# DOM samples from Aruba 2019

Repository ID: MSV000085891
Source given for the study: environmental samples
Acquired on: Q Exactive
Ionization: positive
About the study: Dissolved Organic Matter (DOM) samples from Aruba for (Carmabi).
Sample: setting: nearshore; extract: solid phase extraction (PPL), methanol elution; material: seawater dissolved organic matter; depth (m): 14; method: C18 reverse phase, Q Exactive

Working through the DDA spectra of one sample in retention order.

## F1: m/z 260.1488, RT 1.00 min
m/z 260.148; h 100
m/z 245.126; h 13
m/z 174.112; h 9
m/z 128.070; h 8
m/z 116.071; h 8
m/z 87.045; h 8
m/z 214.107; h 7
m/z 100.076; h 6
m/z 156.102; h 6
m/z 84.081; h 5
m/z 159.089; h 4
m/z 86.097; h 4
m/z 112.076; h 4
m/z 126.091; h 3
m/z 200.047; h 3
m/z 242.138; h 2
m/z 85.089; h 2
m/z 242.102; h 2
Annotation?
Composition C12H22NO5+; not identified further.
Peaks:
- 260.148 = C12H22NO5+ precursor
- 242.138 = C12H20NO4+ (loss of H2O)
- 214.107 = C10H16NO4+ (loss of C2H6O)
- 174.112 = C8H16NO3+ (loss of C4H6O2)
- 156.102 = C8H14NO2+ (loss of C4H8O3)
- 128.070 = C6H10NO2+ (loss of C6H12O3)
- 126.091 = C7H12NO+ (loss of C5H10O4)
- 116.071 = C5H10NO2+ (loss of C7H12O3)
- 112.076 = C6H10NO+ (loss of C6H12O4)
- 100.076 = C5H10NO+ (loss of C7H12O4)
- 87.045 = C4H7O2+ (loss of C8H15NO3)
- 86.097 = C5H12N+ (loss of C7H10O5)
- 84.081 = C5H10N+ (loss of C7H12O5)

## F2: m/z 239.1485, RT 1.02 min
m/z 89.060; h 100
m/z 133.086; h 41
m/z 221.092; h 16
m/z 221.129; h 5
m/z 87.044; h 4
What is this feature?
Ion C10H23O6+, likely [M+H]+ of C10H22O6; structure open. Class: Organooxygen compounds.
Possible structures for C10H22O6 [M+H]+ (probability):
- pentaethylene glycol, OCCOCCOCCOCCOCCO, p=30%
- something else, p=70%
Peaks:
- 133.086 = C6H13O3+ (loss of C4H10O3)
- 89.060 = C4H9O2+ (loss of C6H14O4)
- 87.044 = C4H7O2+ (loss of C6H16O4)

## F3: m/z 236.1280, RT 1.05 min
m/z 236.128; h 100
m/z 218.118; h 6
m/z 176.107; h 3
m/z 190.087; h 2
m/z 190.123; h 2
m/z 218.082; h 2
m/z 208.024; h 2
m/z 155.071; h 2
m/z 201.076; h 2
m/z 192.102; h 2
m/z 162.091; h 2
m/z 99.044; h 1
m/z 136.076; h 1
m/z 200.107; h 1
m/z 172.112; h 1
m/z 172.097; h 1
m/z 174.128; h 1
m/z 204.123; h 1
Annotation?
Composition C13H18NO3+; not identified further.
Peaks:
- 236.128 = C13H18NO3+ precursor
- 218.118 = C13H16NO2+ (loss of H2O)
- 200.107 = C13H14NO+ (loss of 2 H2O)
- 192.102 = C11H14NO2+ (loss of C2H4O)
- 190.123 = C12H16NO+ (loss of CH2O2)
- 190.087 = C11H12NO2+ (loss of C2H6O)
- 176.107 = C11H14NO+ (loss of C2H4O2)
- 174.128 = C12H16N+ (loss of CH2O3)
- 172.112 = C12H14N+ (loss of CH2O2 + H2O)
- 172.097 = C8H14NO3+ (loss of C5H4)
- 162.091 = C10H12NO+ (loss of C3H6O2)
- 155.071 = C8H11O3+ (loss of C5H7N)
- 136.076 = C8H10NO+ (loss of C5H8O2)
- 99.044 = C5H7O2+ (loss of C8H11NO)

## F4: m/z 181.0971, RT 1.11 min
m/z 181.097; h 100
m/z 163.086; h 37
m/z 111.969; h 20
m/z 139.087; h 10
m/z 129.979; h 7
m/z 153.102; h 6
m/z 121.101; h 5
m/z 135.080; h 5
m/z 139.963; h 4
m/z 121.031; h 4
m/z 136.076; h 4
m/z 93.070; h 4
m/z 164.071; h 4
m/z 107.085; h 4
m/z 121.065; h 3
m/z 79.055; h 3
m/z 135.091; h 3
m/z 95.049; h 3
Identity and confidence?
Composition C9H13N2O2+; not identified further. Another ion of the same compound would help confirm this.
Peaks:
- 181.097 = C9H13N2O2+ precursor
- 164.071 = C9H10NO2+ (loss of NH3)
- 163.086 = C9H11N2O+ (loss of H2O)
- 153.102 = C8H13N2O+ (loss of CO)
- 139.087 = C7H11N2O+ (loss of C2H2O)
- 136.076 = C8H10NO+ (loss of CH3NO)
- 135.091 = C8H11N2+ (loss of CH2O2)
- 121.065 = C8H9O+ (loss of CH4N2O)
- 107.085 = C8H11+ (loss of CH2N2O2)
- 95.049 = C6H7O+ (loss of C3H6N2O)
- 93.070 = C7H9+ (loss of C2H4N2O2)
- 79.055 = C6H7+ (loss of C3H6N2O2)

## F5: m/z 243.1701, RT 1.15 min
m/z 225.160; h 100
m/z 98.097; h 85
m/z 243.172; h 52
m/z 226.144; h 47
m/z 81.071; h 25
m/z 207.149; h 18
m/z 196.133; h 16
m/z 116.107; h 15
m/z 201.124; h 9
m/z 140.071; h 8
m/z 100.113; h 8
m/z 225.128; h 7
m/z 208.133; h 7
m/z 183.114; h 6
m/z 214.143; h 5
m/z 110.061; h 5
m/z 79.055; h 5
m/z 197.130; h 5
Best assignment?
Composition C12H23N2O3+; not identified further.
Peaks:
- 243.172 = C12H23N2O3+ precursor
- 226.144 = C12H20NO3+ (loss of NH3)
- 225.160 = C12H21N2O2+ (loss of H2O)
- 214.143 = C11H20NO3+ (loss of CH3N)
- 208.133 = C12H18NO2+ (loss of H2O + NH3)
- 207.149 = C12H19N2O+ (loss of 2 H2O)
- 201.124 = C9H17N2O3+ (loss of C3H6)
- 197.130 = C10H17N2O2+ (loss of C2H6O)
- 196.133 = C11H18NO2+ (loss of CH5NO)
- 183.114 = C9H15N2O2+ (loss of C3H8O)
- 140.071 = C7H10NO2+ (loss of C5H13NO)
- 116.107 = C6H14NO+ (loss of C6H9NO2)
- 110.061 = C6H8NO+ (loss of C6H15NO2)
- 100.113 = C6H14N+ (loss of C6H9NO3)
- 98.097 = C6H12N+ (loss of C6H11NO3)
- 81.071 = C6H9+ (loss of C6H14N2O3)
- 79.055 = C6H7+ (loss of C6H16N2O3)

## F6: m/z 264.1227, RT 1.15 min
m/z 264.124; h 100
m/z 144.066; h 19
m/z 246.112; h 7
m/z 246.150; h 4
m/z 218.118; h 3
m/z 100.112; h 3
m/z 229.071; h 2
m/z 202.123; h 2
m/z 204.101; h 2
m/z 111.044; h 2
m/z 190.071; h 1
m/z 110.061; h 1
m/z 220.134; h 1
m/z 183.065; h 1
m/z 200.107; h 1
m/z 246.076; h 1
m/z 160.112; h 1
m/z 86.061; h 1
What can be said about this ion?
Composition C14H18NO4+; not identified further.
Peaks:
- 264.124 = C14H18NO4+ precursor
- 246.112 = C14H16NO3+ (loss of H2O)
- 220.134 = C13H18NO2+ (loss of CO2)
- 218.118 = C13H16NO2+ (loss of CH2O2)
- 202.123 = C13H16NO+ (loss of CH2O3)
- 200.107 = C13H14NO+ (loss of CH2O2 + H2O)
- 183.065 = C9H11O4+ (loss of C5H7N)
- 160.112 = C11H14N+ (loss of C3H4O4)
- 144.066 = C6H10NO3+ (loss of C8H8O)
- 111.044 = C6H7O2+ (loss of C8H11NO2)
- 110.061 = C6H8NO+ (loss of C8H10O3)
- 100.112 = C6H14N+ (loss of C8H4O4)
- 86.061 = C4H8NO+ (loss of C10H10O3)

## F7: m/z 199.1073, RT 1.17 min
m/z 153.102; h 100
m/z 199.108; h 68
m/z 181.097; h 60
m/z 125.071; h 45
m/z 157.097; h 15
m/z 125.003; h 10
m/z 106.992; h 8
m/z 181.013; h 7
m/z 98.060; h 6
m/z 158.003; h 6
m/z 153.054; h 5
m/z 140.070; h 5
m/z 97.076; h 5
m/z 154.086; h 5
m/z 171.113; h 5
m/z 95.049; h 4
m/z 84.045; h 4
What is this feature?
Composition C9H15N2O3+; not identified further.
Peaks:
- 199.108 = C9H15N2O3+ precursor
- 181.097 = C9H13N2O2+ (loss of H2O)
- 171.113 = C8H15N2O2+ (loss of CO)
- 157.097 = C7H13N2O2+ (loss of C2H2O)
- 154.086 = C8H12NO2+ (loss of CH3NO)
- 153.102 = C8H13N2O+ (loss of CH2O2)
- 153.054 = C8H9O3+ (loss of CH6N2)
- 140.070 = C7H10NO2+ (loss of C2H5NO)
- 125.071 = C6H9N2O+ (loss of C3H6O2)
- 98.060 = C5H8NO+ (loss of C4H7NO2)
- 97.076 = C5H9N2+ (loss of C4H6O3)
- 95.049 = C6H7O+ (loss of C3H8N2O2)
- 84.045 = C4H6NO+ (loss of C5H9NO2)

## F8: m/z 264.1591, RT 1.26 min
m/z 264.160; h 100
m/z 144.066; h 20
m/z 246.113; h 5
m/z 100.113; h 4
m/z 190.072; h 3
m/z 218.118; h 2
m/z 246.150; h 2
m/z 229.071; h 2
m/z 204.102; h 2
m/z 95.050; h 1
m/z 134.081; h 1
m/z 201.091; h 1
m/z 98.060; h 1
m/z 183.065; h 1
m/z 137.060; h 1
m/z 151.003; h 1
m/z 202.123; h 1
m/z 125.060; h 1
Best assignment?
Composition C15H22NO3+; not identified further.
Peaks:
- 264.160 = C15H22NO3+ precursor
- 246.150 = C15H20NO2+ (loss of H2O)
- 218.118 = C13H16NO2+ (loss of C2H6O)
- 204.102 = C12H14NO2+ (loss of C3H8O)
- 202.123 = C13H16NO+ (loss of C2H6O2)
- 201.091 = C13H13O2+ (loss of C2H9NO)
- 144.066 = C6H10NO3+ (loss of C9H12)
- 137.060 = C8H9O2+ (loss of C7H13NO)
- 134.081 = C5H12NO3+ (loss of C10H10)
- 125.060 = C7H9O2+ (loss of C8H13NO)
- 100.113 = C6H14N+ (loss of C9H8O3)
- 98.060 = C5H8NO+ (loss of C10H14O2)
- 95.050 = C6H7O+ (loss of C9H15NO2)

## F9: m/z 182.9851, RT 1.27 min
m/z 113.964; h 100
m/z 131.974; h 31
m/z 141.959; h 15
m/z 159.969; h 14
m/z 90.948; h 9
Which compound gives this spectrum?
Not annotated.

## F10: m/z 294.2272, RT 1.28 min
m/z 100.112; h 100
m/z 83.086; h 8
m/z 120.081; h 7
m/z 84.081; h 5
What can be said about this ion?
Ion C14H32NO5+, likely [M+H]+ of C14H31NO5; structure open.
Possible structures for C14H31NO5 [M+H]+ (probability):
- NCCCCCCOCCOCCOCCOCCO (in silico), p=14%
- something else, p=86%
Peaks:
- 120.081 = C8H10N+ (loss of C6H22O5)
- 100.112 = C6H14N+ (loss of C8H18O5)
- 84.081 = C5H10N+
- 83.086 = C6H11+

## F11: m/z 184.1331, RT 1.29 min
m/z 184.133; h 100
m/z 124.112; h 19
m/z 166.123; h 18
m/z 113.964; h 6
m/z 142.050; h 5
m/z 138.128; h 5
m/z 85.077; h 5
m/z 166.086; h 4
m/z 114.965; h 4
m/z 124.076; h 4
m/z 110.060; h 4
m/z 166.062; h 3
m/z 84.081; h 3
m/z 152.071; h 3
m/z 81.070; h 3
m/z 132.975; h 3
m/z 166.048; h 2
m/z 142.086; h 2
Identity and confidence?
Composition C10H18NO2+; not identified further.
Peaks:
- 184.133 = C10H18NO2+ precursor
- 166.123 = C10H16NO+ (loss of H2O)
- 142.086 = C7H12NO2+ (loss of C3H6)
- 138.128 = C9H16N+ (loss of CH2O2)
- 124.112 = C8H14N+ (loss of C2H4O2)
- 124.076 = C7H10NO+ (loss of C3H8O)
- 110.060 = C6H8NO+ (loss of C4H10O)
- 84.081 = C5H10N+ (loss of C5H8O2)
- 81.070 = C6H9+ (loss of C4H9NO2)

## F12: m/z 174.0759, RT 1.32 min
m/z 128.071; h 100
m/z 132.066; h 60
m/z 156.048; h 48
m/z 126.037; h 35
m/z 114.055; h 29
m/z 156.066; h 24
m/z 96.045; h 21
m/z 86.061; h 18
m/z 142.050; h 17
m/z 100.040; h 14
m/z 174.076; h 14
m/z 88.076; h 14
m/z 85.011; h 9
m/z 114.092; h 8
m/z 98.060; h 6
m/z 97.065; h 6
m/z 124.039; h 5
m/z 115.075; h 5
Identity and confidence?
Ion C7H12NO4+, likely [M+H]+ of C7H11NO4; structure open.
Peaks:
- 174.076 = C7H12NO4+ precursor
- 156.066 = C7H10NO3+ (loss of H2O)
- 142.050 = C6H8NO3+ (loss of CH4O)
- 132.066 = C5H10NO3+ (loss of C2H2O)
- 128.071 = C6H10NO2+ (loss of CH2O2)
- 124.039 = C6H6NO2+ (loss of CH6O2)
- 115.075 = C6H11O2+ (loss of CHNO2)
- 114.055 = C5H8NO2+ (loss of C2H4O2)
- 100.040 = C4H6NO2+ (loss of C3H6O2)
- 98.060 = C5H8NO+ (loss of C2H4O3)
- 97.065 = C6H9O+ (loss of CH3NO3)
- 96.045 = C5H6NO+ (loss of C2H6O3)
- 88.076 = C4H10NO+ (loss of C3H2O3)
- 86.061 = C4H8NO+ (loss of C3H4O3)
